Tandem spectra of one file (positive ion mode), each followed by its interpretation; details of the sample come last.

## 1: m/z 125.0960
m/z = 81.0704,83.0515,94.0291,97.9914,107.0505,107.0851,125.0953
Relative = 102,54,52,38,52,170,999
ion = C6H9+ loss of C2H4O,-,-,-,-,C8H11+ loss of H2O,C8H13O+ precursor
ID: Ion C8H13O+, likely [M+H]+ of C8H12O; structure open. Confidence 0.95. Observed at 0.8 min.
Candidates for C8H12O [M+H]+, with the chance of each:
  2-butylfuran, CCCCc1ccco1 (0.30)
  2-(3-methyl-2-methylidenebut-3-enyl)oxirane, C=C(C)C(=C)CC1CO1 (0.08)
  5,5-dimethylcyclohexa-1,3-dien-1-ol, CC1(C)C=CC=C(O)C1 (0.04)
  not listed (0.58)

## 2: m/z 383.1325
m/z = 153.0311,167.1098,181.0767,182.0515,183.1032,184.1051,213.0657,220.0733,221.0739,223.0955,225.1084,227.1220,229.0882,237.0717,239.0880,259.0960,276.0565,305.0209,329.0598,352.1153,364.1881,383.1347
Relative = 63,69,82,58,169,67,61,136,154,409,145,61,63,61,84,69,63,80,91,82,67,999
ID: No annotation. Observed at 1.5 min.

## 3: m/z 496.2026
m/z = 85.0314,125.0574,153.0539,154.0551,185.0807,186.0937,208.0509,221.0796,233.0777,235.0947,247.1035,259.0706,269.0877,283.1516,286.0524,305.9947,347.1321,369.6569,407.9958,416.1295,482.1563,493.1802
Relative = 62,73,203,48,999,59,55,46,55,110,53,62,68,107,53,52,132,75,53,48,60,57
ion = -,-,C8H9O3+,-,C9H13O4+,-,-,C12H13O4+,-,-,-,-,-,-,-,-,C15H23O9+ loss of C5H11NO4,-,-,-,-,-
ID: Ion C20H34NO13+, likely [M+NH4]+ of C20H30O13; structure open. Confidence 0.95. Observed at 1.7 min.

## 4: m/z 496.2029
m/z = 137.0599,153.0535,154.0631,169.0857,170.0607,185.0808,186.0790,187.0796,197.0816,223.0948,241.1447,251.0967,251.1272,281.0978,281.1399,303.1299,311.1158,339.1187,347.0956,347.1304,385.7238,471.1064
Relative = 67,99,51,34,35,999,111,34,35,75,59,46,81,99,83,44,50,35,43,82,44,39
ion = C8H9O2+,C8H9O3+,-,-,-,C9H13O4+,-,-,-,-,-,-,C14H19O4+,-,-,-,-,-,C14H19O10+ loss of C6H15NO3,-,-,-
ID: Ion C20H34NO13+, likely [M+NH4]+ of C20H30O13; structure open. Confidence 0.93. Observed at 1.8 min.

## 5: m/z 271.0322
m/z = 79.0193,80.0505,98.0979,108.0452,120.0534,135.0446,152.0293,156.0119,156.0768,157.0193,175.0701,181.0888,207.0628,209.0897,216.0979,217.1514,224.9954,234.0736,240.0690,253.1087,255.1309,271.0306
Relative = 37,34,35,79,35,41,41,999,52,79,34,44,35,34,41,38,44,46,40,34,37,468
ion = -,-,-,-,-,-,-,C6H6NO2S+ from *S(=O)(=O)c1ccc(N)cc1,-,-,-,-,-,-,-,-,-,-,-,-,-,C9H11N4O2S2+ precursor
ID: [M+H]+ of C9H10N4O2S2: sulfamethizole, Cc1nnc(NS(=O)(=O)c2ccc(N)cc2)s1. Likely class: Benzene and substituted derivatives. Confidence 1.00. Observed at 2.0 min.
Candidates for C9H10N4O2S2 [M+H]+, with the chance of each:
  sulfamethizole, Cc1nnc(NS(=O)(=O)c2ccc(N)cc2)s1 (1.00)
  not listed (0.00)

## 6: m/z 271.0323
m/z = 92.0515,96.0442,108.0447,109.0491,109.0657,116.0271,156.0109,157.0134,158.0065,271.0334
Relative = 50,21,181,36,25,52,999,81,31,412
ion = -,-,C6H6NO+ loss of C3H5N3OS2,-,-,C3H6N3S+ loss of C6H5NO2S,C6H6NO2S+ from *S(=O)(=O)c1ccc(N)cc1,-,-,C9H11N4O2S2+ precursor
ID: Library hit: sulfamethizole; C9H10N4O2S2; [M+H]+; Cc1nnc(NS(=O)(=O)c2ccc(N)cc2)s1. Observed at 2.1 min.

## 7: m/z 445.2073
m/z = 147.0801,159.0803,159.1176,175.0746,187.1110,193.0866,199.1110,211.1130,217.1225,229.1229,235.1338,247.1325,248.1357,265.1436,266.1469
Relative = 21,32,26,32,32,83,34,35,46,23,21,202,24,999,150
ion = -,-,-,-,C13H15O+,C11H13O3+,C14H15O+,-,C14H17O2+,C15H17O2+,-,C15H19O3+ loss of C6H14O7,-,C15H21O4+ loss of C6H12O6,-
ID: C21H32O10, [M+H]+, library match (level 2). SMILES CC(C=CC1(O)C2(C)COC1(C)CC(OC1OC(CO)C(O)C(O)C1O)C2)=CC(=O)O Regioisomers cannot be ruled out by MS2. Observed at 2.3 min.

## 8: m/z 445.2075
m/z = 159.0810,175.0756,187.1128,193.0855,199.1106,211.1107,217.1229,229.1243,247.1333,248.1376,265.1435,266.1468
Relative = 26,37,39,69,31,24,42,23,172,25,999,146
ion = -,-,-,C11H13O3+,C14H15O+,C15H15O+,C14H17O2+,-,C15H19O3+ loss of C6H14O7,-,C15H21O4+ loss of C6H12O6,-
ID: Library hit: CC(C=CC1(O)C2(C)COC1(C)CC(OC1OC(CO)C(O)C(O)C1O)C2)=CC(=O)O; C21H32O10; [M+H]+. Isomers are not excluded. Observed at 2.3 min.

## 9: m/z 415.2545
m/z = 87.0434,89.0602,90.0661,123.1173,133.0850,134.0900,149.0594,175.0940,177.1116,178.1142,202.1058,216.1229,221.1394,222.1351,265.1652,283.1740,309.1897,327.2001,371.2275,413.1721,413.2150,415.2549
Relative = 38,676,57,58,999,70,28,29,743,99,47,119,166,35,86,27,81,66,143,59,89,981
ion = C4H7O2+,C4H9O2+ from *CCOCCO,-,-,-,-,-,-,-,-,-,-,-,-,C12H25O6+ from *CCOCCOCCOCCOCCOCCO,C12H27O7+ from *OCCOCCOCCOCCOCCOCCO,C14H29O7+ from *CCOCCOCCOCCOCCOCCOCCO,C14H31O8+ from *OCCOCCOCCOCCOCCOCCOCCO,C16H35O9+ loss of C2H4O,-,-,C18H39O10+ precursor
ID: [M+H]+ of Nonaethylene glycol (C18H38O10); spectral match. O(CCOCCO)CCOCCOCCOCCOCCOCCOCCO. Observed at 2.4 min.

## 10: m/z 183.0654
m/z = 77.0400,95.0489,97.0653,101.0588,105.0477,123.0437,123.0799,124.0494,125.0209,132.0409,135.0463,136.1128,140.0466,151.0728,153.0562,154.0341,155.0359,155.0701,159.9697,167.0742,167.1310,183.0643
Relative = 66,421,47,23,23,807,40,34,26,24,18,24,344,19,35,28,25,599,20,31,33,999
ion = -,C6H7O+ loss of C3H4O3,-,-,-,C7H7O2+ loss of C2H4O2,-,-,-,-,-,-,C7H8O3+•,-,-,-,-,C8H11O3+ loss of CO,-,-,-,C9H11O4+ precursor
ID: [M+H]+ of Syringaldehyde (C9H10O4); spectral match. COc1cc(C=O)cc(OC)c1O. Observed at 2.4 min.

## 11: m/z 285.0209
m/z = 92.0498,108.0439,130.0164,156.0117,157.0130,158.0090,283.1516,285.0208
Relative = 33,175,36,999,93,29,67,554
ion = C6H6N+ loss of C4H4ClN3O2S,C6H6NO+ loss of C4H4ClN3OS,C4H5ClN3+ loss of C6H5NO2S,C6H6NO2S+ loss of C4H4ClN3,-,-,-,C10H10ClN4O2S+ precursor
ID: [M+H]+, C10H9ClN4O2S, n1nc(Cl)ccc1NS(=O)(=O)c1ccc(N)cc1, Sulfachloropyridazine [level 2] Could also be Sulfaclozine (Nc1ccc(S(=O)(=O)Nc2cncc(Cl)n2)cc1). Observed at 2.5 min.

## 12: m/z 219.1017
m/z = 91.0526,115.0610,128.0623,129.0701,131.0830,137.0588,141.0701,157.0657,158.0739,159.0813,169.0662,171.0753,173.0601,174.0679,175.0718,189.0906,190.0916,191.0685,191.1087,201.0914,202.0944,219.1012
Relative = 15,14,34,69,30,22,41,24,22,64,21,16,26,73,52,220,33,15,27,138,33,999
ion = -,-,C10H8+•,C10H9+ loss of C3H6O3,-,C8H9O2+ loss of C5H6O,C11H9+ loss of C2H6O3,-,-,-,-,-,C11H9O2+ loss of C2H6O,C11H10O2+•,-,C12H13O2+ loss of CH2O,-,-,-,C13H13O2+ loss of H2O,-,C13H15O3+ precursor
ID: Composition C13H15O3+; not identified further. Confidence 1.00. Observed at 2.6 min.
